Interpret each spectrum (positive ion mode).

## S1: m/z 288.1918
129.1008 (100)
86.0965 (24) C5H12N+
132.1007 (17) C6H14NO2+ loss of C7H12N2O2
158.1020 (13)
112.0877 (13)
157.0956 (13) C7H13N2O2+ loss of C6H13NO2
143.1177 (12) C7H15N2O+ loss of C6H11NO3
84.0442 (12) C4H6NO+
120.0827 (12)
87.0935 (10)
218.1507 (8)
167.0117 (7)
185.1691 (7)
135.0392 (7) C3H7N2O4+ loss of C10H19N
231.1698 (6) C11H23N2O3+ loss of C2H3NO
136.0782 (6)
199.0734 (6)
228.1017 (6)
-> Likely formula C13H25N3O4 ([M+H]+, ion C13H26N3O4+). Class: Carboxylic acids and derivatives. (p = 0.91). Observed at 1.8 min.
Structure candidates for C13H25N3O4 [M+H]+, most likely first: Gly-Val-Ile, CCC(C)C(NC(=O)C(NC(=O)CN)C(C)C)C(=O)O, p=0.14; Gly-Val-Leu, CC(C)CC(NC(=O)C(NC(=O)CN)C(C)C)C(=O)O, p=0.09; Gly-Ile-Val, CCC(C)C(NC(=O)CN)C(=O)NC(C(=O)O)C(C)C, p=0.05; CCC(C)C(NC(=O)C(NC(N)=O)C(C)CC)C(=O)O (in silico), p=0.03; not listed, p=0.69

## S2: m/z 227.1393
227.1391 (100) precursor
86.0596 (11) C4H8NO+ loss of C7H11NO2
86.0965 (11) C5H12N+ loss of C6H7NO3
199.1443 (6) C10H19N2O2+ loss of CO
114.0549 (3) C5H8NO2+ loss of C6H11NO
136.1123 (3) C9H14N+ loss of C2H5NO3
114.0897 (1)
153.1385 (1) C9H17N2+ loss of C2H2O3
84.0809 (1)
183.1527 (1)
181.0966 (1)
200.1483 (1)
169.0588 (1)
-> [M+H]+, C11H18N2O3, CC(C)CC1NC(=O)C2CC(O)CN2C1=O, cyclo(L-Leu-L-4-Hyp) [level 2] A positional isomer or stereoisomer could give the same spectrum. Class: Organic acids and derivatives / Carboxylic acids and derivatives. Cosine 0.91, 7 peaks. Observed at 1.9 min.

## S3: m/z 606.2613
245.0752 (100) C9H13N2O6+
346.1239 (94) C13H20N3O8+
475.1655 (89) C18H27N4O11+ loss of C6H13NO2
606.2629 (84) precursor
231.0995 (74)
203.1032 (73) C8H15N2O4+
217.0817 (57) C8H13N2O5+
376.1710 (56) C15H26N3O8+
243.1348 (35) C11H19N2O4+
232.1025 (28)
588.2475 (27) C24H38N5O12+ loss of H2O
447.1698 (24) C17H27N4O10+ loss of C7H13NO3
140.0711 (24) C7H10NO2+
261.1452 (22) C11H21N2O5+
457.1559 (20)
102.0542 (20) C4H8NO2+
101.0709 (20) C4H9N2O+
347.1241 (19)
-> Likely formula C24H39N5O13 ([M+H]+, ion C24H40N5O13+). (p = 0.95). Observed at 1.9 min.

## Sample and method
Study organism: Homo sapiens
Instrument: maXis
Material: culture supernatant
Medium: brain heart infusion broth
Method: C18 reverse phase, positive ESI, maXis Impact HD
Extract: SPE, 100% methanol elution
Strain: Aggregatibacter aphrophilus F0387
Setting: aerobic
Title: HMP cultures full set
